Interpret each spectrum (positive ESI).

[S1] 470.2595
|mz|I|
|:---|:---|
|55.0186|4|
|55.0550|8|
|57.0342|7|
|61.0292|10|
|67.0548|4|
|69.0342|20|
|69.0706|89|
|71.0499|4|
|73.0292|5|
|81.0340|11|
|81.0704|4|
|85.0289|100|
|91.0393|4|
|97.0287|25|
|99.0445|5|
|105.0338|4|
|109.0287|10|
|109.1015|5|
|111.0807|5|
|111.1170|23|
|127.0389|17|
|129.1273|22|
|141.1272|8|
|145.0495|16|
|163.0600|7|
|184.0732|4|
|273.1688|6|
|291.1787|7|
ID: C20H40NO11+; most likely C20H36O11 as [M+NH4]+. No structure assigned. Collision energy 27.5.
Peaks: 163.0600 = C6H11O5+; 145.0495 = C6H9O4+; 141.1272 = C9H17O+; 129.1273 = C8H17O+; 127.0389 = C6H7O3+; 111.1170 = C8H15+; 111.0807 = C7H11O+; 109.1015 = C8H13+; 109.0287 = C6H5O2+; 99.0445 = C5H7O2+; 97.0287 = C5H5O2+; 85.0289 = C4H5O2+; 81.0340 = C5H5O+; 73.0292 = C3H5O2+; 71.0499 = C4H7O+; 69.0706 = C5H9+; 69.0342 = C4H5O+; 67.0548 = C5H7+; 61.0292 = C2H5O2+; 57.0342 = C3H5O+; 55.0550 = C4H7+; 55.0186 = C3H3O+

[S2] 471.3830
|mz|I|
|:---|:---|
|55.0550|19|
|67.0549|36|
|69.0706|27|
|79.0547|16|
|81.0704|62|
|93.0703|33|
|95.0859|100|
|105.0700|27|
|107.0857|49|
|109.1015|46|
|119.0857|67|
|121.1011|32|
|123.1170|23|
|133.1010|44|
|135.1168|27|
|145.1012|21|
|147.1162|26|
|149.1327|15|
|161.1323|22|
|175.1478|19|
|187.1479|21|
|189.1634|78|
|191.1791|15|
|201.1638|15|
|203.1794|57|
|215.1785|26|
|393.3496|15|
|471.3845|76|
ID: C31H51O3+; most likely C31H50O3 as [M+H]+. No structure assigned. Class: Prenol lipids. Collision energy 27.5.
Structure candidates for C31H50O3 [M+H]+, most likely first: COC(=O)C12CCC(C)(C)CC1C1=CCC3C4(C)CCC(O)C(C)(C)C4CCC3(C)C1(C)CC2 (9%); CC(=O)C12CCC(CO)C(C)C1C1=CCC3C4(C)CCC(O)C(C)(C)C4CCC3(C)C1(C)CC2 (3%); Methyl ursolate, COC(=O)C12CCC(C)C(C)C1C1=CCC3C4(C)CCC(O)C(C)(C)C4CCC3(C)C1(C)CC2 (3%); not listed (85%)
Peaks: 471.3845 = C31H51O3+ (precursor); 203.1794 = C15H23+; 201.1638 = C15H21+; 191.1791 = C14H23+; 189.1634 = C14H21+; 187.1479 = C14H19+; 175.1478 = C13H19+; 161.1323 = C12H17+; 149.1327 = C11H17+; 147.1162 = C11H15+; 145.1012 = C11H13+; 135.1168 = C10H15+; 133.1010 = C10H13+; 123.1170 = C9H15+; 121.1011 = C9H13+; 119.0857 = C9H11+; 109.1015 = C8H13+; 107.0857 = C8H11+; 105.0700 = C8H9+; 95.0859 = C7H11+; 93.0703 = C7H9+; 81.0704 = C6H9+; 79.0547 = C6H7+; 69.0706 = C5H9+; 67.0549 = C5H7+; 55.0550 = C4H7+

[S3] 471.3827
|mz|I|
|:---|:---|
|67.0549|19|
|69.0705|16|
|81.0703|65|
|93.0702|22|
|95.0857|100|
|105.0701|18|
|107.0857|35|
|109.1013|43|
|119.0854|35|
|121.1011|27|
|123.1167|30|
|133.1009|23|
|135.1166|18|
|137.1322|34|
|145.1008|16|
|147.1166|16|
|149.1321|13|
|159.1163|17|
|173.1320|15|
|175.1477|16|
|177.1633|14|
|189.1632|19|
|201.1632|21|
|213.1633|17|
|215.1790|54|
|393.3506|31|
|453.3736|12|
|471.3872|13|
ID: C31H51O3+; most likely C31H50O3 as [M+H]+. No structure assigned. Collision energy 27.5.
Peaks: 471.3872 = C31H51O3+ (precursor); 453.3736 = C31H49O2+ loss of H2O; 393.3506 = C29H45+ loss of C2H6O3; 215.1790 = C16H23+; 213.1633 = C16H21+; 201.1632 = C15H21+; 189.1632 = C14H21+; 177.1633 = C13H21+; 175.1477 = C13H19+; 173.1320 = C13H17+; 159.1163 = C12H15+; 149.1321 = C11H17+; 147.1166 = C11H15+; 145.1008 = C11H13+; 137.1322 = C10H17+; 135.1166 = C10H15+; 133.1009 = C10H13+; 123.1167 = C9H15+; 121.1011 = C9H13+; 119.0854 = C9H11+; 109.1013 = C8H13+; 107.0857 = C8H11+; 105.0701 = C8H9+; 95.0857 = C7H11+; 93.0702 = C7H9+; 81.0703 = C6H9+; 69.0705 = C5H9+; 67.0549 = C5H7+

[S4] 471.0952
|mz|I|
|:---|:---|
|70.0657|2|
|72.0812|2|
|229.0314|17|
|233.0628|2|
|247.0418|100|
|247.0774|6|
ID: Not annotated. Collision energy 27.5.

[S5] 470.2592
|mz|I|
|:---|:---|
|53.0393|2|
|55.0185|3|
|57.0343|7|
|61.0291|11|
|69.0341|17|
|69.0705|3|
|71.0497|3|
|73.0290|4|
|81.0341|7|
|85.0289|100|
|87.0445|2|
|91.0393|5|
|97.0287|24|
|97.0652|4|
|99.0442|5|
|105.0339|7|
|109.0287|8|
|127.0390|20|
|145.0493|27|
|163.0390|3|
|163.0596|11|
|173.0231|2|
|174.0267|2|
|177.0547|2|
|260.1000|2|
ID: C20H40NO11+; most likely C20H36O11 as [M+NH4]+. No structure assigned. Collision energy 27.5.
Peaks: 163.0596 = C6H11O5+; 145.0493 = C6H9O4+; 127.0390 = C6H7O3+; 109.0287 = C6H5O2+; 105.0339 = C7H5O+; 99.0442 = C5H7O2+; 97.0287 = C5H5O2+; 91.0393 = C3H7O3+; 85.0289 = C4H5O2+; 81.0341 = C5H5O+; 69.0341 = C4H5O+; 61.0291 = C2H5O2+; 57.0343 = C3H5O+

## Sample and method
Species named by the depositors: Prunus persica
Mass spectrometer: Q Exactive
Project: Reference metabolome of Prunus persica, several tissues, redundant spectra removed
